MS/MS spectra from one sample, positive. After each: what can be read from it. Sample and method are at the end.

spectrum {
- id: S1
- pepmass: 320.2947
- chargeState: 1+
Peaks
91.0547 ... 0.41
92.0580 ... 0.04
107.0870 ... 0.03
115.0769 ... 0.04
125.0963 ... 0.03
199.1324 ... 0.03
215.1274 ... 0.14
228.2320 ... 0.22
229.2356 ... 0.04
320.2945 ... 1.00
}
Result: The ion is C21H38NO+. Confidence 0.93. Elutes at 234 s.
Peaks:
91.0547 C7H7+
125.0963 C8H13O+
228.2320 C14H30NO+
320.2945 C21H38NO+ precursor

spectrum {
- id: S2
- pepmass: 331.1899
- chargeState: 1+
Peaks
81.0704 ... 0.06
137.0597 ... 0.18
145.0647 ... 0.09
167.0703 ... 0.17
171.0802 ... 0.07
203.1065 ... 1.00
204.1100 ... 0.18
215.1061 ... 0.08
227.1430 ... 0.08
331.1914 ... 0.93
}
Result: The ion is C20H27O4+. Confidence 1.00. Elutes at 242 s.
Peaks:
81.0704 C6H9+
137.0597 C8H9O2+
145.0647 C10H9O+
167.0703 C9H11O3+
171.0802 C12H11O+
203.1065 C13H15O2+
215.1061 C14H15O2+
227.1430 C16H19O+
331.1914 C20H27O4+ precursor

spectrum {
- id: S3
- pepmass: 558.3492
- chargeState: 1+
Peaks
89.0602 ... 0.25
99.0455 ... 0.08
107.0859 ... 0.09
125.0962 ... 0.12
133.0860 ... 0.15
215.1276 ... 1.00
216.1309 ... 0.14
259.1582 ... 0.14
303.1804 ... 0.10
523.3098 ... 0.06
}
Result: Likely formula C25H48O12 ([M+NH4]+, ion C25H52NO12+). Confidence 0.93. Elutes at 207 s.
Candidates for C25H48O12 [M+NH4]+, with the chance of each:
O=C(O)CCCCCCCC(=O)OCCOCCOCCOCCOCCOCCOCCOCCO (in silico) (0.09)
O=C(CCCCCCCC(=O)OCCOCCOCCOCCO)OCCOCCOCCOCCO (in silico) (0.04)
other (0.87)
Peaks:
89.0602 C4H9O2+
107.0859 C8H11+
125.0962 C8H13O+
215.1276 C11H19O4+
259.1582 C16H21NO2+•
303.1804 C15H27O6+
523.3098 C25H47O11+

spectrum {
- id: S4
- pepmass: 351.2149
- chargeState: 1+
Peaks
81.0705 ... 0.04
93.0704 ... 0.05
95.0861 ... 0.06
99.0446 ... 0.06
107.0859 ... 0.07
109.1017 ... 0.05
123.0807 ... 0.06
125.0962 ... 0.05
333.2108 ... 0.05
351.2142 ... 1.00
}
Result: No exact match. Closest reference: FA 18:3;O2 ([M+H-H2O]+ 293.2111), shifted by +58.0055 (+C2H2O2). That gives C20H31O5+. Treat the relationship as a lead only. Elutes at 246 s.
Peaks:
81.0705 C6H9+
93.0704 C7H9+
95.0861 C7H11+
107.0859 C8H11+
109.1017 C8H13+
123.0807 C8H11O+
125.0962 C8H13O+
351.2142 C20H31O5+ precursor

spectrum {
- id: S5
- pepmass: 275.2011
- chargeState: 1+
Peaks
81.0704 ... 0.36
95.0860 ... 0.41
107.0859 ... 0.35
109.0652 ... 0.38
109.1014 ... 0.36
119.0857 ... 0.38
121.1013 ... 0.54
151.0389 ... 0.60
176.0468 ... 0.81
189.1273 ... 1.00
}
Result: The ion is C18H27O2+. Confidence 1.00. Elutes at 204 s.
Peaks:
81.0704 C6H9+
95.0860 C7H11+
107.0859 C8H11+
109.0652 C7H9O+
109.1014 C8H13+
119.0857 C9H11+
121.1013 C9H13+
189.1273 C13H17O+

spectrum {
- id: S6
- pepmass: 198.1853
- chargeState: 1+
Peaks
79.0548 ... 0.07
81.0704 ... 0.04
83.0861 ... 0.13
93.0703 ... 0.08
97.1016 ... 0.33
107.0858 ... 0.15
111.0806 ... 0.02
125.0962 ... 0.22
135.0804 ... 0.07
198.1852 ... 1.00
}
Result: The ion is C12H24NO+. Confidence 0.99. Elutes at 240 s.
Peaks:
79.0548 C6H7+
81.0704 C6H9+
83.0861 C6H11+
93.0703 C7H9+
97.1016 C7H13+
107.0858 C8H11+
111.0806 C7H11O+
125.0962 C8H13O+
198.1852 C12H24NO+ precursor

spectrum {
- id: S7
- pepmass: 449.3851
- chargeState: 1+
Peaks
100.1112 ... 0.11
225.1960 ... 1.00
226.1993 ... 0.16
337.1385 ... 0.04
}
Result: The ion is C26H49N4O2+. Likely class: Organic carbonic acids and derivatives. Confidence 1.00. Elutes at 254 s.
Peaks:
100.1112 C6H14N+
225.1960 C13H25N2O+

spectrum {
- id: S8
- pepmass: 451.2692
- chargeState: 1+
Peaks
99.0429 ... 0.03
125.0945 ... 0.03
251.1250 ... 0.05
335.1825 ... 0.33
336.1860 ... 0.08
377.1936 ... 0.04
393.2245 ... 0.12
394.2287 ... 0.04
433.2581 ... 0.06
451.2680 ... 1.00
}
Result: Unassigned. Elutes at 217 s.

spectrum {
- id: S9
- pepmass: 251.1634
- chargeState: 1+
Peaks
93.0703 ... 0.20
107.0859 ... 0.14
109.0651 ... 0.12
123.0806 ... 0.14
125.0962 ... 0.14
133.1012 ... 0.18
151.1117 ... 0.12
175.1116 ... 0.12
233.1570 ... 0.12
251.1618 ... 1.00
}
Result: Unknown. Elutes at 211 s.

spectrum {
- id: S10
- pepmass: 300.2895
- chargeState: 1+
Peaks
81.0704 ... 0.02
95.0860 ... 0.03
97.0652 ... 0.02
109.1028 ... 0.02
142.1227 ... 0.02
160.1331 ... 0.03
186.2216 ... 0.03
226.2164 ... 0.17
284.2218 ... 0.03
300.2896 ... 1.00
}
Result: The ion is C18H38NO2+. Confidence 0.96. Elutes at 255 s.
Peaks:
81.0704 C6H9+
95.0860 C7H11+
97.0652 C6H9O+
142.1227 C8H16NO+
160.1331 C8H18NO2+
186.2216 C12H28N+
226.2164 C14H28NO+
300.2896 C18H38NO2+ precursor

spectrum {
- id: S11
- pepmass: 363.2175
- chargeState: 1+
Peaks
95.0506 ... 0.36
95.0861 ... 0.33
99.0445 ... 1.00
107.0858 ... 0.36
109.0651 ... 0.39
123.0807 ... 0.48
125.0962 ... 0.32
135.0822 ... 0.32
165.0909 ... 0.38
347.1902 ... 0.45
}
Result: The ion is C21H31O5+. Confidence 0.94. Elutes at 211 s.
Peaks:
95.0861 C7H11+
99.0445 C5H7O2+
107.0858 C8H11+
109.0651 C7H9O+
123.0807 C8H11O+
125.0962 C8H13O+
165.0909 C10H13O2+

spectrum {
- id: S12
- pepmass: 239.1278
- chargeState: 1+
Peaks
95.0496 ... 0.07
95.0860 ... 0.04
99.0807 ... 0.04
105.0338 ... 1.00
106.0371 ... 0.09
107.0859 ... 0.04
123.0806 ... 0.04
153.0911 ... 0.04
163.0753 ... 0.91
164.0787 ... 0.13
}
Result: Likely formula C13H18O4 ([M+H]+, ion C13H19O4+). Likely class: Benzene and substituted derivatives. Confidence 0.93. Elutes at 220 s.
Peaks:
95.0496 C6H7O+
95.0860 C7H11+
99.0807 C6H11O+
105.0338 C7H5O+
123.0806 C8H11O+
163.0753 C10H11O2+

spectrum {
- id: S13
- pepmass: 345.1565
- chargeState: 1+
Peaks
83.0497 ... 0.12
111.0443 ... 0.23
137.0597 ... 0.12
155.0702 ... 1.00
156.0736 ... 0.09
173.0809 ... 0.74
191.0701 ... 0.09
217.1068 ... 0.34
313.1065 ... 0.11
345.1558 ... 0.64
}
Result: The ion is C16H25O8+. Confidence 0.99. Elutes at 230 s.
Peaks:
83.0497 C5H7O+
111.0443 C6H7O2+
137.0597 C8H9O2+
155.0702 C8H11O3+
173.0809 C8H13O4+
217.1068 C10H17O5+
345.1558 C16H25O8+ precursor

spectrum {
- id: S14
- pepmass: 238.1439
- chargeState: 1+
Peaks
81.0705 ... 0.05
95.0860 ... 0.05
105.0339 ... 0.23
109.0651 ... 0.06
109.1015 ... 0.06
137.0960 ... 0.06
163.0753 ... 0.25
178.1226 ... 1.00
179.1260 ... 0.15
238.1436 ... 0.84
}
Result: The ion is C13H20NO3+. Confidence 1.00. Elutes at 249 s.
Peaks:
81.0705 C6H9+
95.0860 C7H11+
105.0339 C7H5O+
109.0651 C7H9O+
109.1015 C8H13+
137.0960 C9H13O+
163.0753 C10H11O2+
178.1226 C11H16NO+
238.1436 C13H20NO3+ precursor

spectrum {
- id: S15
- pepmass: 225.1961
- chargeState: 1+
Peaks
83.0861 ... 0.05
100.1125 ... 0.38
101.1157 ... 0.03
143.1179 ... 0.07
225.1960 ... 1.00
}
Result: [M+H]+ of C13H24N2O: Dicyclohexylurea, O=C(NC1CCCCC1)NC1CCCCC1. Likely class: Organic carbonic acids and derivatives. Confidence 0.98. Elutes at 254 s.
Candidates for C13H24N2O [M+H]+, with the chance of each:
Dicyclohexylurea, O=C(NC1CCCCC1)NC1CCCCC1 (0.98)
other (0.02)
Peaks:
83.0861 C6H11+ (*C1CCCCC1)
100.1125 C6H14N+ (*NC1CCCCC1)
143.1179 C7H15N2O+ (*NC(=O)NC1CCCCC1)
225.1960 C13H25N2O+ precursor

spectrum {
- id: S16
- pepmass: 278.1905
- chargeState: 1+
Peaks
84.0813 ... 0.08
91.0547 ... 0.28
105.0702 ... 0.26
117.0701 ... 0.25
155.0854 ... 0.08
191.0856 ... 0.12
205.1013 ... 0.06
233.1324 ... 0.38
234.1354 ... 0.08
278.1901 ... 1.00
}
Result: The ion is C20H24N+. Confidence 1.00. Elutes at 234 s.
Peaks:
84.0813 C5H10N+
91.0547 C7H7+
105.0702 C8H9+
117.0701 C9H9+
155.0854 C12H11+
191.0856 C15H11+
205.1013 C16H13+
233.1324 C18H17+
278.1901 C20H24N+ precursor

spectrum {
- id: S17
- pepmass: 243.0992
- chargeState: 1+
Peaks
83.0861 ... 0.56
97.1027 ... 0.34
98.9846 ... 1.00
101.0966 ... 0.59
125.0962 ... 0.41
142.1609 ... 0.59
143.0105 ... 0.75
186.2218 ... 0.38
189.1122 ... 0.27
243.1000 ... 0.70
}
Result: The ion is C13H16NaO3+. This ion alone may not settle the call. Confidence 0.98. Elutes at 248 s.
Peaks:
83.0861 C6H11+
101.0966 C6H13O+
125.0962 C8H13O+
143.0105 C7H4NaO2+
243.1000 C13H16NaO3+ precursor

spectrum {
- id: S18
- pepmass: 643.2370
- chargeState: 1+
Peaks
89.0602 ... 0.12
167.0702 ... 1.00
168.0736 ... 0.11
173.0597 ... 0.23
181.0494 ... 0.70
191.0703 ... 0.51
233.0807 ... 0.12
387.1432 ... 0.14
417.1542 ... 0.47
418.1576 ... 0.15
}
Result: Likely formula C33H38O13 ([M+H]+, ion C33H39O13+). Confidence 0.90. Elutes at 221 s.
Peaks:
89.0602 C4H9O2+
167.0702 C9H11O3+
173.0597 C11H9O2+
181.0494 C9H9O4+
191.0703 C11H11O3+
233.0807 C13H13O4+
387.1432 C21H23O7+
417.1542 C22H25O8+

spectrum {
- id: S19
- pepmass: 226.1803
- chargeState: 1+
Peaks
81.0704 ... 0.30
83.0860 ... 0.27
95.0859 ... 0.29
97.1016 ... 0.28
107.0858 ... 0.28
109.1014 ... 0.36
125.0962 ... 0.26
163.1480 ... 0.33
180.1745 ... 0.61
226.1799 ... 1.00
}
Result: The ion is C13H24NO2+. Confidence 0.99. Elutes at 226 s.
Peaks:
81.0704 C6H9+
83.0860 C6H11+
95.0859 C7H11+
97.1016 C7H13+
107.0858 C8H11+
109.1014 C8H13+
125.0962 C8H13O+
163.1480 C12H19+
180.1745 C12H22N+
226.1799 C13H24NO2+ precursor

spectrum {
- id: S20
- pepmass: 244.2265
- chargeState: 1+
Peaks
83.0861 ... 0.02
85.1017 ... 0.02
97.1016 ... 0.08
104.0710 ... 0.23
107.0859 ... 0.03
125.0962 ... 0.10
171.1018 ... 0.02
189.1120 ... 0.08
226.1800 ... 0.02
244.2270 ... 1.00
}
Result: The ion is C14H30NO2+. Confidence 0.98. Elutes at 231 s.
Peaks:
83.0861 C6H11+
85.1017 C6H13+
97.1016 C7H13+
104.0710 C4H10NO2+
107.0859 C8H11+
125.0962 C8H13O+
244.2270 C14H30NO2+ precursor

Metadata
Organism: Homo sapiens
MS platform: Q Exactive
Study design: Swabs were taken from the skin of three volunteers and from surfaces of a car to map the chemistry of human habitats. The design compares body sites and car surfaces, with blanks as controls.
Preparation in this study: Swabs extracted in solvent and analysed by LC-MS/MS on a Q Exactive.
Sample metadata: material: skin swab
Title: MS Group 3 through 3
